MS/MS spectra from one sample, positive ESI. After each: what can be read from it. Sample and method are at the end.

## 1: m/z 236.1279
1) (108.0618 0.045)
2) (120.0800 1.000) <C8H10N+ phenylalanine immonium>
3) (121.0852 0.058)
4) (132.0514 0.041)
5) (149.0584 0.045) <C9H9O2+ from *C(Cc1ccccc1)C(=O)O>
6) (166.0861 0.563) <C9H12NO2+ from *NC(Cc1ccccc1)C(=O)O>
7) (167.0688 0.069)
8) (167.0885 0.052)
9) (190.1247 0.193)
10) (236.1302 0.051) <C13H18NO3+ (precursor)>
Annotation: [M+H]+ of Phe-C4:0 (C13H17NO3); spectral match. CCCC(=O)NC(Cc1ccccc1)C(=O)O. It comes off at 171 s.

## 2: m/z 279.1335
1) (81.0289 0.154)
2) (91.0508 0.151) <C2H7N2O2+>
3) (115.0548 0.129) <C9H7+>
4) (116.0702 0.441) <C5H10NO2+>
5) (118.0816 0.107)
6) (119.0465 0.114)
7) (136.0747 1.000) <C8H10NO+>
8) (162.0964 0.099)
9) (169.0872 0.099)
10) (187.1040 0.121)
11) (234.1288 0.125)
12) (239.0303 0.114)
13) (242.1214 0.154)
14) (277.1646 0.088)
Annotation: C14H19N2O4+; most likely C14H18N2O4 as [M+H]+. No structure assigned. Class: Carboxylic acids and derivatives. Confidence 0.92. It comes off at 40 s.
Candidates for C14H18N2O4 [M+H]+, with the chance of each: tyrosyl-proline, NC(Cc1ccc(O)cc1)C(=O)N1CCCC1C(=O)O 15% | something else 85%

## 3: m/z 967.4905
1) (357.2841 0.159)
2) (358.2741 0.107)
3) (359.2857 0.057)
4) (397.2698 1.000) <C24H38NaO3+>
5) (398.2755 0.317)
6) (399.2805 0.136)
Annotation: Tentative composition C48H80NaO14S2+. Confidence 0.66. It comes off at 205 s.

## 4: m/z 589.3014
1) (211.1214 0.040) <C14H15N2+>
2) (299.1339 0.053) <C12H19N4O5+>
3) (303.1337 0.034) <C16H19N2O4+>
4) (331.1572 0.033)
5) (333.1837 0.103) <C23H25O2+>
6) (346.1881 0.100) <C19H26N2O4+•>
7) (347.1926 0.053) <C14H27N4O6+>
8) (348.2057 0.041) <C22H26N3O+>
9) (406.2099 0.039) <C24H28N3O3+>
10) (421.2367 0.065)
11) (464.2163 0.266) <C26H30N3O5+>
12) (465.2231 0.262) <C26H31N3O5+•>
13) (466.2303 0.097) <C26H32N3O5+>
14) (589.2994 1.000) <C33H41N4O6+ (precursor)>
Annotation: C33H41N4O6+; most likely C33H40N4O6 as [M+H]+. No structure assigned. Class: Tetrapyrroles and derivatives. Confidence 0.92. It comes off at 187 s.
Candidates for C33H40N4O6 [M+H]+, with the chance of each: CC=C1C(=Cc2[nH]c(C=C3N=C(CC4NC(=O)C(CC)=C4C)C(C)=C3CCC(=O)O)c(CCC(=O)O)c2C)NC(=O)C1C (in silico) 11% | something else 89%

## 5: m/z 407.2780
1) (93.0698 0.106) <C7H9+>
2) (123.0513 0.108)
3) (161.1325 0.121) <C12H17+>
4) (183.1221 0.086)
5) (231.1740 0.096) <C16H23O+>
6) (293.2321 0.089) <C15H33O5+>
7) (307.2405 0.163) <C23H31+>
8) (335.2315 0.155)
9) (353.2467 1.000) <C24H33O2+>
10) (354.2537 0.182) <C24H34O2+•>
11) (371.2590 0.434)
12) (372.2649 0.340) <C24H36O3+•>
13) (389.2693 0.362)
14) (390.2689 0.204)
Annotation: Composition C24H39O5+; not identified further. Class: Steroids and steroid derivatives. Confidence 1.00. It comes off at 180 s.

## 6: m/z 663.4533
1) (251.0465 0.375) <C12H12O4P+>
2) (327.0769 0.643) <C18H16O4P+>
3) (328.0844 0.151) <C18H17O4P+•>
4) (383.1422 0.678)
5) (384.1441 0.187)
6) (439.2005 0.869) <C26H32O4P+>
7) (440.2077 0.310)
8) (495.2625 1.000) <C30H40O4P+>
9) (496.2627 0.489)
10) (551.3267 0.576) <C34H48O4P+>
11) (552.3326 0.170)
12) (607.3888 0.911) <C38H56O4P+>
13) (608.3950 0.329)
14) (663.4534 0.928) <C42H64O4P+ (precursor)>
Annotation: Composition C42H64O4P+; not identified further. Class: Organic phosphoric acids and derivatives. Confidence 0.95. It comes off at 595 s.

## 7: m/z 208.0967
1) (103.0536 0.057) <C8H7+>
2) (120.0804 1.000) <C8H10N+ phenylalanine immonium>
3) (121.0835 0.071)
4) (162.0909 0.147) <C10H12NO+>
5) (166.0861 0.517) <C9H12NO2+>
Annotation: Putatively N-acetylphenylalanine (C11H13NO3, [M+H]+): CC(=O)NC(Cc1ccccc1)C(=O)O A positional isomer or stereoisomer could give the same spectrum. Class: Organic acids and derivatives / Carboxylic acids and derivatives. It comes off at 149 s.

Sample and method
Source: Homo sapiens
MS platform: maXis
Clinical group: healthy
Extract: methanol-water (1:1)
Material: feces
Method: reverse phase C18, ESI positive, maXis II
Project: twin study
